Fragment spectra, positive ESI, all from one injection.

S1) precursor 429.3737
95.086 ... 3 (C7H11+) | 107.085 ... 3 (C8H11+) | 119.083 ... 3 (C9H11+) | 121.103 ... 6 | 123.118 ... 5 | 129.071 ... 2 | 133.101 ... 4 (C10H13+) | 142.077 ... 5 | 146.072 ... 2 | 149.091 ... 5 | 159.109 ... 2 | 159.132 ... 2 | 165.161 ... 4 (C12H21+) | 170.112 ... 2 | 175.110 ... 2 (C12H15O+) | 181.124 ... 3 | 182.091 ... 3 | 189.128 ... 2 (C13H17O+) | 207.168 ... 2 | 229.157 ... 3 (C16H21O+) | 231.175 ... 5 (C16H23O+) | 233.158 ... 2 | 253.194 ... 2 | 259.243 ... 2 | 267.214 ... 2 | 271.202 ... 4 (C19H27O+) | 281.225 ... 2 | 289.283 ... 4 (C21H37+) | 313.251 ... 4 (C22H33O+) | 353.324 ... 3 | 383.365 ... 4 (C28H47+ (CH2O2 lost)) | 386.766 ... 3 | 393.350 ... 10 (C29H45+ (2 H2O lost)) | 411.362 ... 16 (C29H47O+ (H2O lost)) | 427.349 ... 10 | 429.372 ... 100 (C29H49O2+ (precursor))
Result: The ion is C29H49O2+. Estimated probability 0.94. Retention 8.6 min.

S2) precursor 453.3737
95.084 ... 16 (C7H11+) | 109.099 ... 9 (C8H13+) | 119.084 ... 11 (C9H11+) | 121.100 ... 9 (C9H13+) | 123.116 ... 9 (C9H15+) | 135.117 ... 7 (C10H15+) | 137.131 ... 17 (C10H17+) | 145.095 ... 7 | 147.116 ... 8 (C11H15+) | 149.132 ... 10 (C11H17+) | 151.147 ... 10 (C11H19+) | 161.131 ... 8 (C12H17+) | 175.014 ... 15 | 175.148 ... 7 (C13H19+) | 179.177 ... 22 (C13H23+) | 187.146 ... 7 (C14H19+) | 189.160 ... 10 (C14H21+) | 191.178 ... 26 (C14H23+) | 193.194 ... 12 (C14H25+) | 201.164 ... 14 (C15H21+) | 203.180 ... 36 (C15H23+) | 204.183 ... 10 | 213.162 ... 15 (C16H21+) | 215.182 ... 14 | 217.198 ... 13 | 231.202 ... 8 | 243.206 ... 9 (C18H27+) | 259.169 ... 7 (C17H23O2+) | 261.180 ... 8 (C17H25O2+) | 263.202 ... 17 | 273.183 ... 10 (C18H25O2+) | 275.196 ... 8 (C18H27O2+) | 303.230 ... 8 (C20H31O2+) | 393.352 ... 85 (C29H45+ (C2H4O2 lost)) | 394.349 ... 13 | 453.370 ... 100 (C31H49O2+ (precursor))
Result: The ion is C31H49O2+. Estimated probability 0.99. Retention 9.1 min.

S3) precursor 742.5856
107.081 ... 3 | 121.097 ... 3 | 135.113 ... 4 | 161.134 ... 3 | 231.190 ... 3 | 234.221 ... 4 | 245.218 ... 3 | 250.252 ... 7 (C17H32N+) | 251.251 ... 3 | 262.251 ... 54 (C18H32N+) | 263.254 ... 9 | 264.255 ... 2 | 280.262 ... 10 (C18H34NO+) | 282.278 ... 3 | 300.285 ... 4 | 309.274 ... 5 (C20H37O2+) | 487.301 ... 2 | 532.516 ... 4 | 544.507 ... 21 (C36H66NO2+) | 545.511 ... 9 | 546.514 ... 4 | 547.532 ... 3 | 562.517 ... 78 (C36H68NO3+) | 563.523 ... 24 | 564.522 ... 8 | 565.521 ... 2 | 580.527 ... 2 | 689.530 ... 3 | 705.515 ... 2 | 724.570 ... 100 (C42H78NO8+ (H2O lost)) | 725.576 ... 39 | 726.580 ... 12 | 739.530 ... 3 | 740.523 ... 3 | 740.570 ... 2 | 742.588 ... 3
Result: C42H80NO9+; most likely C42H79NO9 as [M+H]+. No structure assigned. Class: Sphingolipids. Estimated probability 0.97. Retention 9.2 min.

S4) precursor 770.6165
95.083 ... 4 | 115.113 ... 4 | 116.084 ... 3 | 119.086 ... 4 | 125.133 ... 3 | 250.250 ... 8 (C17H32N+) | 251.199 ... 4 | 262.253 ... 52 (C18H32N+) | 263.252 ... 18 | 280.261 ... 16 (C18H34NO+) | 309.278 ... 5 (C20H37O2+) | 349.257 ... 3 | 359.885 ... 3 | 365.133 ... 7 | 417.739 ... 3 | 484.357 ... 3 | 560.547 ... 3 | 572.535 ... 22 (C38H70NO2+) | 573.534 ... 5 | 574.546 ... 4 | 590.548 ... 61 (C38H72NO3+) | 591.554 ... 41 | 592.559 ... 7 | 608.559 ... 8 (C38H74NO4+) | 609.571 ... 3 | 752.603 ... 100 (C44H82NO8+ (H2O lost)) | 753.607 ... 59 | 754.604 ... 15 | 755.613 ... 5 | 756.607 ... 6 | 766.628 ... 4 | 767.111 ... 3 | 768.098 ... 5 | 768.522 ... 5 | 768.625 ... 5 | 770.622 ... 6
Result: C44H84NO9+; most likely C44H83NO9 as [M+H]+. No structure assigned. Class: Sphingolipids. Estimated probability 0.95. Retention 9.9 min.

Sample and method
Source: Homo sapiens
Instrument: maXis
Preparation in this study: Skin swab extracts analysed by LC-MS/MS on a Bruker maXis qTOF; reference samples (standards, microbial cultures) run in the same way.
Material: skin swab
Dataset: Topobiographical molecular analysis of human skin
